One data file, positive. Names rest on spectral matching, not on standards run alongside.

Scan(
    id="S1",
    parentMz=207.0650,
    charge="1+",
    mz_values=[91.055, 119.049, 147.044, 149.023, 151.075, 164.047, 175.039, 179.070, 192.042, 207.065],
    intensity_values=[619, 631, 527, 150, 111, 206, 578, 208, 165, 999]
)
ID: Ion formula C11H11O4+; adduct and structure open. Likely class: Cinnamic acids and derivatives. (p = 1.00). Collision energy 27.5.
Peak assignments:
  207.065 C11H11O4+ precursor
  192.042 C10H8O4+•
  179.070 C10H11O3+
  175.039 C10H7O3+
  164.047 C9H8O3+•
  151.075 C9H11O2+
  149.023 C8H5O3+
  147.044 C9H7O2+
  119.049 C8H7O+
  91.055 C7H7+

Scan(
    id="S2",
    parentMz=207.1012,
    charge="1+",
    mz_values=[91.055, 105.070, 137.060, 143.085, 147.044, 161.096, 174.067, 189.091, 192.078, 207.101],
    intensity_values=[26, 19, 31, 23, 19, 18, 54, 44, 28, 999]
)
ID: Ion formula C12H15O3+; adduct and structure open. (p = 1.00). Collision energy 27.5.
Peak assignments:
  207.101 C12H15O3+ precursor
  192.078 C11H12O3+•
  189.091 C12H13O2+
  174.067 C11H10O2+•
  161.096 C11H13O+
  147.044 C9H7O2+
  143.085 C11H11+
  137.060 C8H9O2+
  105.070 C8H9+
  91.055 C7H7+

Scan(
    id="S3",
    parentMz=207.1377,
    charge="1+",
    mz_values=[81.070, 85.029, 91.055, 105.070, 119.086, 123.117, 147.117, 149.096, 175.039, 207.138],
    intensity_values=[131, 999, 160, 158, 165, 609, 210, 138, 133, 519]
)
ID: Ion formula C13H19O2+; adduct and structure open. (p = 1.00). Collision energy 27.5.
Peak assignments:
  207.138 C13H19O2+ precursor
  149.096 C10H13O+
  147.117 C11H15+
  123.117 C9H15+
  119.086 C9H11+
  105.070 C8H9+
  91.055 C7H7+
  85.029 C4H5O2+
  81.070 C6H9+

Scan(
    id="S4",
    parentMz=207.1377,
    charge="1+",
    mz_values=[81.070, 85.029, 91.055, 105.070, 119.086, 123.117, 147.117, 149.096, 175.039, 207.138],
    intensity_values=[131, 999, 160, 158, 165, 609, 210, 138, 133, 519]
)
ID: Ion formula C13H19O2+; adduct and structure open. (p = 1.00). Collision energy 27.5.
Peak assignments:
  207.138 C13H19O2+ precursor
  149.096 C10H13O+
  147.117 C11H15+
  123.117 C9H15+
  119.086 C9H11+
  105.070 C8H9+
  91.055 C7H7+
  85.029 C4H5O2+
  81.070 C6H9+

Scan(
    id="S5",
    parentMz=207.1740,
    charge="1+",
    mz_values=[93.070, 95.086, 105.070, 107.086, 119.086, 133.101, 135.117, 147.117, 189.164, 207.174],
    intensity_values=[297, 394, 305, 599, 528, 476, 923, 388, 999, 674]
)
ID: Ion formula C14H23O+; adduct and structure open. (p = 1.00). Collision energy 27.5.
Peak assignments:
  207.174 C14H23O+ precursor
  189.164 C14H21+
  147.117 C11H15+
  135.117 C10H15+
  133.101 C10H13+
  119.086 C9H11+
  107.086 C8H11+
  105.070 C8H9+
  95.086 C7H11+
  93.070 C7H9+

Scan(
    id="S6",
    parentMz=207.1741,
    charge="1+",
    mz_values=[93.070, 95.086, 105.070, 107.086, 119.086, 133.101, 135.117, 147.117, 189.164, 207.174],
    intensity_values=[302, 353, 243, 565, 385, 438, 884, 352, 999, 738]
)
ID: Ion formula C14H23O+; adduct and structure open. (p = 1.00). Collision energy 27.5.
Peak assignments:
  207.174 C14H23O+ precursor
  189.164 C14H21+
  147.117 C11H15+
  135.117 C10H15+
  133.101 C10H13+
  119.086 C9H11+
  107.086 C8H11+
  105.070 C8H9+
  95.086 C7H11+
  93.070 C7H9+

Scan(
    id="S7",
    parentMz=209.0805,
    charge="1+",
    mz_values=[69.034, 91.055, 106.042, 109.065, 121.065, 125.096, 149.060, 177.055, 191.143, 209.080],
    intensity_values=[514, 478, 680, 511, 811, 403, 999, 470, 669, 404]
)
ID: Ion formula C11H13O4+; adduct and structure open. (p = 1.00). Collision energy 27.5.
Peak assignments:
  209.080 C11H13O4+ precursor
  177.055 C10H9O3+
  149.060 C9H9O2+
  125.096 C8H13O+
  121.065 C8H9O+
  109.065 C7H9O+
  106.042 C7H6O+•
  91.055 C7H7+
  69.034 C4H5O+

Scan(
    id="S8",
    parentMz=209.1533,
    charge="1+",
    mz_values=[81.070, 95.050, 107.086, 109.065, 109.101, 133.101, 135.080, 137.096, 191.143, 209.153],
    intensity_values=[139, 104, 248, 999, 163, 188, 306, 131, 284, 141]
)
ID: Ion formula C13H21O2+; adduct and structure open. (p = 1.00). Collision energy 27.5.
Peak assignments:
  209.153 C13H21O2+ precursor
  191.143 C13H19O+
  137.096 C9H13O+
  135.080 C9H11O+
  133.101 C10H13+
  109.101 C8H13+
  109.065 C7H9O+
  107.086 C8H11+
  95.050 C6H7O+
  81.070 C6H9+

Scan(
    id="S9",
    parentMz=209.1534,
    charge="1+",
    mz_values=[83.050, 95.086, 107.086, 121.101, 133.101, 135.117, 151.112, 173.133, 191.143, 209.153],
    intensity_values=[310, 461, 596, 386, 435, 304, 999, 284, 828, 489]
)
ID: Ion formula C13H21O2+; adduct and structure open. (p = 1.00). Collision energy 27.5.
Peak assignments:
  209.153 C13H21O2+ precursor
  191.143 C13H19O+
  173.133 C13H17+
  151.112 C10H15O+
  135.117 C10H15+
  133.101 C10H13+
  121.101 C9H13+
  107.086 C8H11+
  95.086 C7H11+
  83.050 C5H7O+

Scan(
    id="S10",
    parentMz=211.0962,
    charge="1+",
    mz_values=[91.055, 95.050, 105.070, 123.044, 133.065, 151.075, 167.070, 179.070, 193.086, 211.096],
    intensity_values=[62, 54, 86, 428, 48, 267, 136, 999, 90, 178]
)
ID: Ion formula C11H15O4+; adduct and structure open. (p = 1.00). Collision energy 27.5.
Peak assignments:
  211.096 C11H15O4+ precursor
  193.086 C11H13O3+
  179.070 C10H11O3+
  167.070 C9H11O3+
  151.075 C9H11O2+
  133.065 C9H9O+
  123.044 C7H7O2+
  105.070 C8H9+
  95.050 C6H7O+
  91.055 C7H7+

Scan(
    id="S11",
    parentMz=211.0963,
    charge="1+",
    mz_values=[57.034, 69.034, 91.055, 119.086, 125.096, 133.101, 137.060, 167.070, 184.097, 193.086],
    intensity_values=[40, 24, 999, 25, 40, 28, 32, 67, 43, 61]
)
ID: Ion formula C11H15O4+; adduct and structure open. (p = 1.00). Collision energy 27.5.
Peak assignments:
  193.086 C11H13O3+
  167.070 C9H11O3+
  125.096 C8H13O+
  91.055 C7H7+
  57.034 C3H5O+

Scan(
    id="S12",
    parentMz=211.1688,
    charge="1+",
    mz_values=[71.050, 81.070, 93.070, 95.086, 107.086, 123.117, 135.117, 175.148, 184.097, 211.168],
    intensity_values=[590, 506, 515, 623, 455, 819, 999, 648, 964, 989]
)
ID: Ion C13H23O2+, likely [M+H]+ of C13H22O2; structure open. (p = 0.96). Collision energy 27.5.
Peak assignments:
  211.168 C13H23O2+ precursor
  175.148 C13H19+
  135.117 C10H15+
  123.117 C9H15+
  107.086 C8H11+
  95.086 C7H11+
  93.070 C7H9+
  81.070 C6H9+
  71.050 C4H7O+

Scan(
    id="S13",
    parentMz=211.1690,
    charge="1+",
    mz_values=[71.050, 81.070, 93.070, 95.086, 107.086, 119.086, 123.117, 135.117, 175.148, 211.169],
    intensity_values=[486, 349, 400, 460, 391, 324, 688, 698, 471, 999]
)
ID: Ion C13H23O2+, likely [M+H]+ of C13H22O2; structure open. (p = 0.96). Collision energy 27.5.
Peak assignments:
  211.169 C13H23O2+ precursor
  175.148 C13H19+
  135.117 C10H15+
  123.117 C9H15+
  107.086 C8H11+
  95.086 C7H11+
  93.070 C7H9+
  81.070 C6H9+
  71.050 C4H7O+

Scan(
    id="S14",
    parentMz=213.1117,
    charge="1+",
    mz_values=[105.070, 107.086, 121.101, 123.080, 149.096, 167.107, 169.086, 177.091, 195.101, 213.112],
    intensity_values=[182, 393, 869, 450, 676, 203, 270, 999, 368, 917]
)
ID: Ion C11H17O4+, likely [M+H]+ of C11H16O4; structure open. (p = 0.88). Collision energy 27.5.
Peak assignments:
  213.112 C11H17O4+ precursor
  195.101 C11H15O3+
  177.091 C11H13O2+
  169.086 C9H13O3+
  167.107 C10H15O2+
  149.096 C10H13O+
  123.080 C8H11O+
  121.101 C9H13+
  107.086 C8H11+
  105.070 C8H9+

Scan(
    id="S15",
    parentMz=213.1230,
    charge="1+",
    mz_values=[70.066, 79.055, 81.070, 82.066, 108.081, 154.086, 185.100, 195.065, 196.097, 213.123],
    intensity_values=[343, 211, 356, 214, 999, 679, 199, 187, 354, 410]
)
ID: Ion C10H17N2O3+, likely [M+H]+ of C10H16N2O3; structure open. Likely class: Carboxylic acids and derivatives. (p = 0.90). Collision energy 27.5.
Peak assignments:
  213.123 C10H17N2O3+ precursor
  196.097 C10H14NO3+
  154.086 C8H12NO2+
  108.081 C7H10N+
  82.066 C5H8N+
  81.070 C6H9+
  79.055 C6H7+
  70.066 C4H8N+

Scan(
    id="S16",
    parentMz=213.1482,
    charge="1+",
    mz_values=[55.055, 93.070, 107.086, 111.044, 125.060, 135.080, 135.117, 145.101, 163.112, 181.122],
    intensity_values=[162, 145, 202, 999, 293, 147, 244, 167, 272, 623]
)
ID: Ion formula C12H21O3+; adduct and structure open. (p = 1.00). Collision energy 27.5.
Peak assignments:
  181.122 C11H17O2+
  163.112 C11H15O+
  145.101 C11H13+
  135.117 C10H15+
  135.080 C9H11O+
  125.060 C7H9O2+
  111.044 C6H7O2+
  107.086 C8H11+
  93.070 C7H9+
  55.055 C4H7+

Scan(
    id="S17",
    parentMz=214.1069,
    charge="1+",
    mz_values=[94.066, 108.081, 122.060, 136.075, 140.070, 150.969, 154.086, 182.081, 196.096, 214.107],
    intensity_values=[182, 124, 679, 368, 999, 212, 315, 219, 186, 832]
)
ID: Ion C10H16NO4+, likely [M+H]+ of C10H15NO4; structure open. (p = 0.88). Collision energy 27.5.
Peak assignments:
  214.107 C10H16NO4+ precursor
  196.096 C10H14NO3+
  182.081 C9H12NO3+
  154.086 C8H12NO2+
  140.070 C7H10NO2+
  136.075 C8H10NO+
  122.060 C7H8NO+
  108.081 C7H10N+
  94.066 C6H8N+

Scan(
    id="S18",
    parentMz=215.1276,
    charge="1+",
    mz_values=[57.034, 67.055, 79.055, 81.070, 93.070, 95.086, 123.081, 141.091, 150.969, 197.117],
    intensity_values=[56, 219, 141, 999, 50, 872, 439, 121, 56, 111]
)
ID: Ion formula C11H19O4+; adduct and structure open. (p = 1.00). Collision energy 27.5.
Peak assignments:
  197.117 C11H17O3+
  141.091 C8H13O2+
  123.081 C8H11O+
  95.086 C7H11+
  93.070 C7H9+
  81.070 C6H9+
  79.055 C6H7+
  67.055 C5H7+
  57.034 C3H5O+

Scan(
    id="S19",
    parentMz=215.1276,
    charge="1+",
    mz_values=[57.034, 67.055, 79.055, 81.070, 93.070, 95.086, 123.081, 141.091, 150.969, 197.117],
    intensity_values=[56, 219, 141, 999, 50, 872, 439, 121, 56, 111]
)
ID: Ion formula C11H19O4+; adduct and structure open. (p = 1.00). Collision energy 27.5.
Peak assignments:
  197.117 C11H17O3+
  141.091 C8H13O2+
  123.081 C8H11O+
  95.086 C7H11+
  93.070 C7H9+
  81.070 C6H9+
  79.055 C6H7+
  67.055 C5H7+
  57.034 C3H5O+

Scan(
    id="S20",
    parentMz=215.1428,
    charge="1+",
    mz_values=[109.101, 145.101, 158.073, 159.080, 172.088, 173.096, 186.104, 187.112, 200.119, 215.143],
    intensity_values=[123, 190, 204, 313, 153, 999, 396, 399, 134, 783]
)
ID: Ion formula C15H19O+; adduct and structure open. (p = 1.00). Collision energy 27.5.
Peak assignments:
  215.143 C15H19O+ precursor
  200.119 C14H16O+•
  187.112 C13H15O+
  186.104 C13H14O+•
  173.096 C12H13O+
  172.088 C12H12O+•
  159.080 C11H11O+
  158.073 C11H10O+•
  145.101 C11H13+
  109.101 C8H13+

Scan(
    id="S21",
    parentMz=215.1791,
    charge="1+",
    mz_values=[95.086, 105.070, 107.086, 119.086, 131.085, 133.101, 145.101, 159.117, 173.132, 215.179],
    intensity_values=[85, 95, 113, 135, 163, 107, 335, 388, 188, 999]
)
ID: Ion formula C16H23+; adduct and structure open. (p = 1.00). Collision energy 27.5.
Peak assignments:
  215.179 C16H23+ precursor
  173.132 C13H17+
  159.117 C12H15+
  145.101 C11H13+
  133.101 C10H13+
  131.085 C10H11+
  119.086 C9H11+
  107.086 C8H11+
  105.070 C8H9+
  95.086 C7H11+

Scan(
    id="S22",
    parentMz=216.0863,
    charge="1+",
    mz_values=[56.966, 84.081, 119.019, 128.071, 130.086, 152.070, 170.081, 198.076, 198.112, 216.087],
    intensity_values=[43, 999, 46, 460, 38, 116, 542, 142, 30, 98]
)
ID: Ion C9H14NO5+, likely [M+H]+ of C9H13NO5; structure open. Likely class: Carboxylic acids and derivatives. (p = 0.96). Collision energy 27.5.
Peak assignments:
  216.087 C9H14NO5+ precursor
  198.076 C9H12NO4+
  170.081 C8H12NO3+
  152.070 C8H10NO2+
  128.071 C6H10NO2+
  84.081 C5H10N+
Structure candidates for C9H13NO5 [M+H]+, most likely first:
  O=C(O)CC(=O)N1CCCCC1C(=O)O (in silico) (0.16)
  none of these (0.84)

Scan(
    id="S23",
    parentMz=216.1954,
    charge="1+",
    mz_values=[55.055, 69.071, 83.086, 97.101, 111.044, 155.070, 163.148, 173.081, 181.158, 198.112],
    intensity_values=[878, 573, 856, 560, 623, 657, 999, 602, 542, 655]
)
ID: Ion formula C12H26NO2+; adduct and structure open. (p = 1.00). Collision energy 27.5.
Peak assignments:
  181.158 C12H21O+
  163.148 C12H19+
  97.101 C7H13+
  83.086 C6H11+
  69.071 C5H9+
  55.055 C4H7+

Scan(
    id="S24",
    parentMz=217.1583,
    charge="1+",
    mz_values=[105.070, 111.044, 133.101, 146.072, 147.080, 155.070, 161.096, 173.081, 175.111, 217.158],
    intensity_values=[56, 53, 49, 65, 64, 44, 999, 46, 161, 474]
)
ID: Ion formula C15H21O+; adduct and structure open. (p = 1.00). Collision energy 27.5.
Peak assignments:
  217.158 C15H21O+ precursor
  175.111 C12H15O+
  161.096 C11H13O+
  147.080 C10H11O+
  133.101 C10H13+
  105.070 C8H9+

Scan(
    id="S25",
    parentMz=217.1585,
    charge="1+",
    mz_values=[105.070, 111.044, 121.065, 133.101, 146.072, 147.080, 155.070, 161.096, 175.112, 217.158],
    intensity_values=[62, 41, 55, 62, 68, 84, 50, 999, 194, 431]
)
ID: Ion formula C15H21O+; adduct and structure open. (p = 1.00). Collision energy 27.5.
Peak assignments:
  217.158 C15H21O+ precursor
  175.112 C12H15O+
  161.096 C11H13O+
  147.080 C10H11O+
  133.101 C10H13+
  121.065 C8H9O+
  105.070 C8H9+

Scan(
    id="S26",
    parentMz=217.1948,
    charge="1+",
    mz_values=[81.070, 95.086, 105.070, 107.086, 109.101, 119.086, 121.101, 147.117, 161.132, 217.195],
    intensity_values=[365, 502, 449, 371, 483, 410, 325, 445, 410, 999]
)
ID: Ion formula C16H25+; adduct and structure open. (p = 1.00). Collision energy 27.5.
Peak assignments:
  217.195 C16H25+ precursor
  161.132 C12H17+
  147.117 C11H15+
  121.101 C9H13+
  119.086 C9H11+
  109.101 C8H13+
  107.086 C8H11+
  105.070 C8H9+
  95.086 C7H11+
  81.070 C6H9+

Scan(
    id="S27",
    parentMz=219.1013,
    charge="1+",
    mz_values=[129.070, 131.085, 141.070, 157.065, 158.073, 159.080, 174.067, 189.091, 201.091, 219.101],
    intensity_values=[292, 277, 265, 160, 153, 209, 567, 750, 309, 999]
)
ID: Ion formula C13H15O3+; adduct and structure open. (p = 1.00). Collision energy 27.5.
Peak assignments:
  219.101 C13H15O3+ precursor
  201.091 C13H13O2+
  189.091 C12H13O2+
  174.067 C11H10O2+•
  159.080 C11H11O+
  158.073 C11H10O+•
  157.065 C11H9O+
  141.070 C11H9+
  131.085 C10H11+
  129.070 C10H9+

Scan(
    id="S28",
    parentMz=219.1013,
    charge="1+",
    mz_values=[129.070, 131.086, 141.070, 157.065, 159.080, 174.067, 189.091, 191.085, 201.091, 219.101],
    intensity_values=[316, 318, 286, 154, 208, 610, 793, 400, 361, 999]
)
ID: Ion formula C13H15O3+; adduct and structure open. (p = 1.00). Collision energy 27.5.
Peak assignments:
  219.101 C13H15O3+ precursor
  201.091 C13H13O2+
  189.091 C12H13O2+
  174.067 C11H10O2+•
  159.080 C11H11O+
  157.065 C11H9O+
  141.070 C11H9+
  131.086 C10H11+
  129.070 C10H9+

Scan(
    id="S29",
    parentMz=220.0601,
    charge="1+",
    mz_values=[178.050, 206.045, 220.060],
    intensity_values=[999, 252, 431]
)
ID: Ion C11H10NO4+, likely [M+H]+ of C11H9NO4; structure open. (p = 0.98). Collision energy 27.5.
Peak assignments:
  220.060 C11H10NO4+ precursor
  206.045 C10H8NO4+
  178.050 C9H8NO3+

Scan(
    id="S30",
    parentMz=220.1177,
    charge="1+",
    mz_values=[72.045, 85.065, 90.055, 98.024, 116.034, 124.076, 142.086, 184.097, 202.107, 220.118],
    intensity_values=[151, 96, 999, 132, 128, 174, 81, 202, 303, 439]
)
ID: pantothenic acid, C9H17NO5, [M+H]+, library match (level 2). SMILES CC(C)(CO)C(O)C(=O)NCCC(=O)O. Class: Organic oxygen compounds > Organooxygen compounds. Collision energy 27.5.
Peak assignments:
  220.118 C9H18NO5+ precursor
  202.107 C9H16NO4+
  184.097 C9H14NO3+
  142.086 C7H12NO2+
  124.076 C7H10NO+
  116.034 C4H6NO3+
  98.024 C4H4NO2+
  90.055 C3H8NO2+
  85.065 C5H9O+
  72.045 C3H6NO+

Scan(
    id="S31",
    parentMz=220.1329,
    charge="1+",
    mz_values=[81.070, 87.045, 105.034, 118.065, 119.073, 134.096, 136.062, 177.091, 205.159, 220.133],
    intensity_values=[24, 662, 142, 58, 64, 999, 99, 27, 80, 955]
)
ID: Ion formula C13H18NO2+; adduct and structure open. (p = 0.97). Collision energy 27.5.
Peak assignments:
  220.133 C13H18NO2+ precursor
  134.096 C9H12N+
  118.065 C8H8N+
  105.034 C7H5O+
  87.045 C4H7O2+

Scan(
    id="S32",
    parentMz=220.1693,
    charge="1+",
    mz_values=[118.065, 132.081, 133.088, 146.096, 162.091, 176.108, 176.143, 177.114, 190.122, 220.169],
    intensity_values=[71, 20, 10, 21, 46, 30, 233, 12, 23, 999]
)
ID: Ion C14H22NO+, likely [M+H]+ of C14H21NO; structure open. (p = 0.98). Collision energy 27.5.
Peak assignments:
  220.169 C14H22NO+ precursor
  190.122 C12H16NO+
  176.143 C12H18N+
  176.108 C11H14NO+
  162.091 C10H12NO+
  146.096 C10H12N+
  132.081 C9H10N+
  118.065 C8H8N+
Structure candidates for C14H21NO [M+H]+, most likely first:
  4-(4-butylphenyl)morpholine, CCCCc1ccc(N2CCOCC2)cc1 (0.14)
  4-[4-(2-methylpropyl)phenyl]morpholine, CC(C)Cc1ccc(N2CCOCC2)cc1 (0.05)
  4-[3-(2-methylpropyl)phenyl]morpholine, CC(C)Cc1cccc(N2CCOCC2)c1 (0.04)
  none of these (0.77)

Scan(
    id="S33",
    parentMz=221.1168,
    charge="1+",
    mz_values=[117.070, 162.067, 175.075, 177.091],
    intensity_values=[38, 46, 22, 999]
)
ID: Ion formula C13H17O3+; adduct and structure open. (p = 1.00). Collision energy 27.5.
Peak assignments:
  177.091 C11H13O2+

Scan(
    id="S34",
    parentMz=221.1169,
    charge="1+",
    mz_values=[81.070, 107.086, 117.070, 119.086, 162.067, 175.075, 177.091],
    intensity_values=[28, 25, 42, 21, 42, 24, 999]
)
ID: Ion formula C13H17O3+; adduct and structure open. (p = 1.00). Collision energy 27.5.
Peak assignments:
  177.091 C11H13O2+
  117.070 C9H9+

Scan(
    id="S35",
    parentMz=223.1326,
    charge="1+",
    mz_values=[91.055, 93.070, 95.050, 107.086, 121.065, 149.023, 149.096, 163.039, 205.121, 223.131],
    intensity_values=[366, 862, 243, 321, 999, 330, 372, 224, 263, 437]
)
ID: Ion formula C13H19O3+; adduct and structure open. (p = 1.00). Collision energy 27.5.
Peak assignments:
  223.131 C13H19O3+ precursor
  149.096 C10H13O+
  121.065 C8H9O+
  107.086 C8H11+
  95.050 C6H7O+
  93.070 C7H9+
  91.055 C7H7+

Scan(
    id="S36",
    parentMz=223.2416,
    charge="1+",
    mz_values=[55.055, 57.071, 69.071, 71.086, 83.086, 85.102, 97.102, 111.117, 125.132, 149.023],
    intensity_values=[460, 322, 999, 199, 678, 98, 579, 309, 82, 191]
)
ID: Ion formula C16H31+; adduct and structure open. (p = 1.00). Collision energy 27.5.
Peak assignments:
  125.132 C9H17+
  111.117 C8H15+
  97.102 C7H13+
  85.102 C6H13+
  83.086 C6H11+
  71.086 C5H11+
  69.071 C5H9+
  57.071 C4H9+
  55.055 C4H7+

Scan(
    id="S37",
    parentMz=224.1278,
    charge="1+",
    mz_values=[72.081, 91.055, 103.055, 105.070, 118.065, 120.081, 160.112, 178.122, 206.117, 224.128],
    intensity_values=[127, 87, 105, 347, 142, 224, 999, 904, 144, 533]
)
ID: Ion formula C12H18NO3+; adduct and structure open. Likely class: Carboxylic acids and derivatives. (p = 1.00). Collision energy 27.5.
Peak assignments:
  224.128 C12H18NO3+ precursor
  206.117 C12H16NO2+
  178.122 C11H16NO+
  160.112 C11H14N+
  120.081 C8H10N+
  118.065 C8H8N+
  105.070 C8H9+
  103.055 C8H7+
  91.055 C7H7+
  72.081 C4H10N+

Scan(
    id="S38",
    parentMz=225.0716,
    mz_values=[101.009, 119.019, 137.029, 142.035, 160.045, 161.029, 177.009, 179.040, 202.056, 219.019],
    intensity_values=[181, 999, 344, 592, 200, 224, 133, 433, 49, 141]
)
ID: No confident match or formula. Collision energy 27.5.

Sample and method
Study organism: Ziziphus jujuba
Acquired on: Q Exactive
Study: Reference metabolome of Ziziphus jujuba, several tissues, redundant spectra removed
